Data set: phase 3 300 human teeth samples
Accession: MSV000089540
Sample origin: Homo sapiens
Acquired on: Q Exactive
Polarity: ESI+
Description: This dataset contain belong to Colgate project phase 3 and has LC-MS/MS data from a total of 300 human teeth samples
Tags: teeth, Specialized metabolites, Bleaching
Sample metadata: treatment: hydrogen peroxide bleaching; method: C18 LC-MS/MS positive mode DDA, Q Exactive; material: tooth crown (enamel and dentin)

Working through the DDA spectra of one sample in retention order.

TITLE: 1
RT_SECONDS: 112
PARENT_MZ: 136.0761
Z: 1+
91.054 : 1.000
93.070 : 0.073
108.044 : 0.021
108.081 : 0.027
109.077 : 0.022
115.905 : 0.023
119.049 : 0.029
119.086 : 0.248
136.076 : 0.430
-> Ion formula C8H10NO+; adduct and structure open.
Peaks:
  91.054 C7H7+
  93.070 C7H9+
  136.076 precursor

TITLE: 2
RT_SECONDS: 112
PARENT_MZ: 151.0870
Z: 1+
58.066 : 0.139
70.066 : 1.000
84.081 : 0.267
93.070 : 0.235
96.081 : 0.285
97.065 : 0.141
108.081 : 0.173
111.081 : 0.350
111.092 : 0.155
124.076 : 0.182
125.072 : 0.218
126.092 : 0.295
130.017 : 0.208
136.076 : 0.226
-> Ion formula C8H11N2O+; adduct and structure open.
Peaks:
  58.066 C3H8N+
  70.066 C4H8N+
  84.081 C5H10N+
  93.070 C7H9+
  96.081 C6H10N+
  97.065 C6H9O+
  108.081 C7H10N+
  111.081 C7H11O+
  124.076 C7H10NO+
  125.072 C6H9N2O+

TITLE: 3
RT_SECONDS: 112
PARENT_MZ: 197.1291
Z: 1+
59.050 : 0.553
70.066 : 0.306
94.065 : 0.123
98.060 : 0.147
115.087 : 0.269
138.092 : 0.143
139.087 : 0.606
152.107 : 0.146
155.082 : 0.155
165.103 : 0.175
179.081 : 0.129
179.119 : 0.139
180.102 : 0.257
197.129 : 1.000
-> Tentative composition C10H17N2O2+.
Peaks:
  59.050 C3H7O+
  70.066 C4H8N+
  94.065 C6H8N+
  98.060 C5H8NO+
  115.087 C5H11N2O+
  138.092 C8H12NO+
  139.087 C7H11N2O+
  152.107 C9H14NO+
  155.082 C7H11N2O2+
  165.103 C9H13N2O+
  179.119 C10H15N2O+
  180.102 C10H14NO2+
  197.129 precursor

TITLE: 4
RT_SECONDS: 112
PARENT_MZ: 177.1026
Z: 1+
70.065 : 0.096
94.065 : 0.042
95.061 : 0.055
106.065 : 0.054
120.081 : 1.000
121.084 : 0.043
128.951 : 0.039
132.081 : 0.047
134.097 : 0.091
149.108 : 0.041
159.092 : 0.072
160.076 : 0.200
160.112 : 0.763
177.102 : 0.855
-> Ion formula C10H13N2O+; adduct and structure open.
Peaks:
  70.065 C4H8N+
  94.065 C6H8N+
  95.061 C5H7N2+
  106.065 C7H8N+
  120.081 C8H10N+
  132.081 C9H10N+
  134.097 C9H12N+
  149.108 C9H13N2+
  159.092 C10H11N2+
  160.076 C10H10NO+
  177.102 precursor

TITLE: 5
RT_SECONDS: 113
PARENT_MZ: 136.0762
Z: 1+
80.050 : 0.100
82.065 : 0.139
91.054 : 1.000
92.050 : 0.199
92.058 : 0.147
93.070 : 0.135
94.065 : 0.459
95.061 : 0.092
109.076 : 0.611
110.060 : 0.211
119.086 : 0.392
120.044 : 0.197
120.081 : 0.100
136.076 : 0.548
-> Ion formula C8H10NO+; adduct and structure open.
Peaks:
  80.050 C5H6N+
  82.065 C5H8N+
  91.054 C7H7+
  92.050 C6H6N+
  93.070 C7H9+
  94.065 C6H8N+
  110.060 C6H8NO+
  120.044 C7H6NO+
  136.076 precursor

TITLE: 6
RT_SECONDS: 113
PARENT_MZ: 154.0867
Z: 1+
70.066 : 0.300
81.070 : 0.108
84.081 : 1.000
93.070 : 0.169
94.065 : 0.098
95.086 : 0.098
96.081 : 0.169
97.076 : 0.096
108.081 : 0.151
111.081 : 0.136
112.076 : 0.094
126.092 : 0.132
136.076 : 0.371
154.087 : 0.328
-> Ion formula C8H12NO2+; adduct and structure open.
Peaks:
  70.066 C4H8N+
  81.070 C6H9+
  84.081 C5H10N+
  93.070 C7H9+
  94.065 C6H8N+
  95.086 C7H11+
  96.081 C6H10N+
  108.081 C7H10N+
  111.081 C7H11O+
  112.076 C6H10NO+
  126.092 C7H12NO+
  136.076 C8H10NO+
  154.087 precursor

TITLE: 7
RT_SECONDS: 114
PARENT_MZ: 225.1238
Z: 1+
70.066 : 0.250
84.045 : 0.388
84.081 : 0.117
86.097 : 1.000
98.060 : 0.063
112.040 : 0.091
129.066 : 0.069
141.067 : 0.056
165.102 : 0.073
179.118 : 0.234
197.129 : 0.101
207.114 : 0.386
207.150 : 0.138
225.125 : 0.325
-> Ion formula C11H17N2O3+; adduct and structure open.
Peaks:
  70.066 C4H8N+
  84.045 C4H6NO+
  84.081 C5H10N+
  86.097 C5H12N+
  98.060 C5H8NO+
  112.040 C5H6NO2+
  129.066 C5H9N2O2+
  141.067 C6H9N2O2+
  165.102 C9H13N2O+
  179.118 C10H15N2O+
  197.129 C10H17N2O2+
  207.114 C11H15N2O2+
  225.125 precursor

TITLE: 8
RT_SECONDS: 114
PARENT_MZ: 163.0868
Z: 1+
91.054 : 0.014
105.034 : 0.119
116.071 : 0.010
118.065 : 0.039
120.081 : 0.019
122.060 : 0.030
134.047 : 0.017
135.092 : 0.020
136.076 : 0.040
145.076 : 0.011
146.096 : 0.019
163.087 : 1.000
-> Ion formula C9H11N2O+; adduct and structure open.
Peaks:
  91.054 C7H7+
  105.034 C7H5O+
  118.065 C8H8N+
  120.081 C8H10N+
  122.060 C7H8NO+
  134.047 C7H6N2O+•
  135.092 C8H11N2+
  136.076 C8H10NO+
  145.076 C9H9N2+
  163.087 precursor

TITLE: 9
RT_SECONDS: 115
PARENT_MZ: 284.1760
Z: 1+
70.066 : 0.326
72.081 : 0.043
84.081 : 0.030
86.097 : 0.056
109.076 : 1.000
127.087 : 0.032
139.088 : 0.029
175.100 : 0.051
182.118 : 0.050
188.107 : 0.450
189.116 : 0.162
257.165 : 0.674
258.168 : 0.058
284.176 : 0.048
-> Ion formula C17H22N3O+; adduct and structure open.
Peaks:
  70.066 C4H8N+
  72.081 C4H10N+
  86.097 C5H12N+
  109.076 C6H9N2+
  188.107 C12H14NO+
  189.116 C12H15NO+•
  257.165 C16H21N2O+
  284.176 precursor

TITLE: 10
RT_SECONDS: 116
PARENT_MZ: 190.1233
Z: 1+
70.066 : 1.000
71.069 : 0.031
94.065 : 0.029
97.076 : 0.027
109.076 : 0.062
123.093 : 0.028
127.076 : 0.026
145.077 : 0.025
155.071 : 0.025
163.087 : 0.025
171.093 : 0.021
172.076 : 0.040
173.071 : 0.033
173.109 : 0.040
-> Ion formula C12H16NO+; adduct and structure open.
Peaks:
  70.066 C4H8N+

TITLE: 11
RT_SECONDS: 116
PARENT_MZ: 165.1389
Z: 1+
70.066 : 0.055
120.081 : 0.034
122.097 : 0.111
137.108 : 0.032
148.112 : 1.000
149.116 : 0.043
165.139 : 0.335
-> Ion formula C10H17N2+; adduct and structure open.
Peaks:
  70.066 C4H8N+
  122.097 C8H12N+
  148.112 C10H14N+
  165.139 precursor

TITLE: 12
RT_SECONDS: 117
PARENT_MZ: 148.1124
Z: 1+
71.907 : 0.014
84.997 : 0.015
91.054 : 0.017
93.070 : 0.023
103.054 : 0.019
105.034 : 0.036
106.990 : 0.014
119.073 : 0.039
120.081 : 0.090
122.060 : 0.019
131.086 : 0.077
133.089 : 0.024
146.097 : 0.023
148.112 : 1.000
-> Ion formula C10H14N+; adduct and structure open.
Peaks:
  91.054 C7H7+
  93.070 C7H9+
  103.054 C8H7+
  119.073 C8H9N+•
  120.081 C8H10N+
  131.086 C10H11+
  148.112 precursor

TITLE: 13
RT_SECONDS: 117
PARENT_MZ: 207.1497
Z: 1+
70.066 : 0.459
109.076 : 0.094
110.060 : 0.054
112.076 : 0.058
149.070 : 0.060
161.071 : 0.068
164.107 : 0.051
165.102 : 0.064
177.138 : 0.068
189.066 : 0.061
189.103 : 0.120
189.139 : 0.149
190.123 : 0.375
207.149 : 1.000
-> Ion formula C12H19N2O+; adduct and structure open.
Peaks:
  70.066 C4H8N+
  109.076 C6H9N2+
  110.060 C6H8NO+
  112.076 C6H10NO+
  149.070 C8H9N2O+
  164.107 C10H14NO+
  165.102 C9H13N2O+
  177.138 C11H17N2+
  189.139 C12H17N2+
  190.123 C12H16NO+
  207.149 precursor

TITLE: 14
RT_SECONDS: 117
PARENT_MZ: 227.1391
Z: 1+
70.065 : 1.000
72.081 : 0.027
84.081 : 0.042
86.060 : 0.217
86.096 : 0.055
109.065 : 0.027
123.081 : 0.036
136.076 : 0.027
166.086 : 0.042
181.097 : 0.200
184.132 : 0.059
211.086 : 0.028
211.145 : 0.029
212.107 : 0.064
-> Likely formula C11H18N2O3 ([M+H]+, ion C11H19N2O3+).
Peaks:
  70.065 C4H8N+
  84.081 C5H10N+
  86.060 C4H8NO+
  86.096 C5H12N+
  166.086 C9H12NO2+
  181.097 C9H13N2O2+

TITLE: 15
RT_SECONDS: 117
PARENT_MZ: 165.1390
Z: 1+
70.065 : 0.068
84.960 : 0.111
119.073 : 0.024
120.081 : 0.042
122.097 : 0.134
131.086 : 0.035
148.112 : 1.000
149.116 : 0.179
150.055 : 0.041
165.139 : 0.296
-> Ion formula C10H17N2+; adduct and structure open.
Peaks:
  70.065 C4H8N+
  120.081 C8H10N+
  122.097 C8H12N+
  148.112 C10H14N+
  165.139 precursor

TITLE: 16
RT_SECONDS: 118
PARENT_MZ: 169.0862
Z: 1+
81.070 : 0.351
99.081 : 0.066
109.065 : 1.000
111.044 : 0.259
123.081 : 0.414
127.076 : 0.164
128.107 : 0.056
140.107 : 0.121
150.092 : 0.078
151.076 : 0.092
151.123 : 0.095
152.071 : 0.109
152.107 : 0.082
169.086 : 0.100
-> Likely formula C9H12O3 ([M+H]+, ion C9H13O3+).
Structure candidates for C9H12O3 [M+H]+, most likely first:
  3-methyl-2-(3-oxobutyl)-2H-furan-5-one, CC(=O)CCC1OC(=O)C=C1C (22%)
  3,5-dimethyl-5-(2-oxopropyl)furan-2-one, CC(=O)CC1(C)C=C(C)C(=O)O1 (10%)
  CC(=O)CCC1=C(C)COC1=O (in silico) (5%)
  other (63%)
Peaks:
  81.070 C6H9+
  99.081 C6H11O+
  109.065 C7H9O+
  111.044 C6H7O2+
  123.081 C8H11O+
  127.076 C7H11O2+
  151.076 C9H11O2+
  169.086 precursor

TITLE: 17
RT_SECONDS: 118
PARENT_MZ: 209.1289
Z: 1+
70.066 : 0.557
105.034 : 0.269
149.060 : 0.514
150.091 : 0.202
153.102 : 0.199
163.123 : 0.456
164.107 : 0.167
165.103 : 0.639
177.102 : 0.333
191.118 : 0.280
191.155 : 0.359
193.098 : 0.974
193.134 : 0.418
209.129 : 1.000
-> Ion formula C11H17N2O2+; adduct and structure open.
Peaks:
  70.066 C4H8N+
  105.034 C7H5O+
  149.060 C9H9O2+
  150.091 C9H12NO+
  153.102 C8H13N2O+
  163.123 C10H15N2+
  164.107 C10H14NO+
  165.103 C9H13N2O+
  177.102 C10H13N2O+
  191.118 C11H15N2O+
  193.098 C10H13N2O2+
  209.129 precursor

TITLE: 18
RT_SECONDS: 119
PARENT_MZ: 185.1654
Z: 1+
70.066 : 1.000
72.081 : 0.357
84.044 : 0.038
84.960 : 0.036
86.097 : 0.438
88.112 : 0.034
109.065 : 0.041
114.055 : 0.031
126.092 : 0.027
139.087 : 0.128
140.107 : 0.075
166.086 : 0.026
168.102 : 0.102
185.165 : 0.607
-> Ion formula C10H21N2O+; adduct and structure open.
Peaks:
  70.066 C4H8N+
  72.081 C4H10N+
  86.097 C5H12N+
  140.107 C8H14NO+
  185.165 precursor

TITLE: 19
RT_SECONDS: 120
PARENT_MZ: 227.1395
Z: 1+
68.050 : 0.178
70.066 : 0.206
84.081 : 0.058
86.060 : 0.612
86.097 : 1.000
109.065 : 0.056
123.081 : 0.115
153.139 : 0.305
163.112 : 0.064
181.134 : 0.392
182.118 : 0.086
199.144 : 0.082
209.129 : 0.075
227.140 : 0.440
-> Likely formula C11H18N2O3 ([M+H]+, ion C11H19N2O3+).
Structure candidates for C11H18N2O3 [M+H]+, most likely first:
  CC(C)CC1NC(=O)C2C(O)CCN2C1=O (27%)
  cyclo(L-Leu-L-4-Hyp), CC(C)CC1NC(=O)C2CC(O)CN2C1=O (12%)
  cyclo(2-Hydroxy-Pro-Leu), CC(C)CC1NC(=O)C2(O)CCCN2C1=O (9%)
  CCC(C)C1NC(=O)C2C(O)CCN2C1=O (6%)
  CC(C)CC1N=C(O)C2CCC(O)N2C1=O (6%)
  other (40%)
Peaks:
  68.050 C4H6N+
  70.066 C4H8N+
  84.081 C5H10N+
  86.060 C4H8NO+
  86.097 C5H12N+
  109.065 C7H9O+
  123.081 C8H11O+
  153.139 C9H17N2+
  181.134 C10H17N2O+
  182.118 C10H16NO2+
  199.144 C10H19N2O2+
  209.129 C11H17N2O2+
  227.140 precursor

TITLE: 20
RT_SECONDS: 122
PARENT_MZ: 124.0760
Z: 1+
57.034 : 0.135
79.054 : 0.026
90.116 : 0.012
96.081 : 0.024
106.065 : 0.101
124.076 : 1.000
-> Likely formula C7H9NO ([M+H]+, ion C7H10NO+).
Structure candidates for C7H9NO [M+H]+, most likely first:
  2-Propionylpyrrole, CCC(=O)c1ccc[nH]1 (31%)
  4,6-dimethyl-1H-pyridin-2-one, Cc1cc(C)[nH]c(=O)c1 (9%)
  3,5-dimethyl-1H-pyridin-2-one, Cc1c[nH]c(=O)c(C)c1 (4%)
  3,4-dimethyl-1H-pyridin-2-one, Cc1cc[nH]c(=O)c1C (3%)
  4,5-dimethyl-1H-pyridin-2-one, Cc1c[nH]c(=O)cc1C (3%)
  other (50%)
Peaks:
  57.034 C3H5O+
  79.054 C6H7+
  96.081 C6H10N+
  106.065 C7H8N+
  124.076 precursor
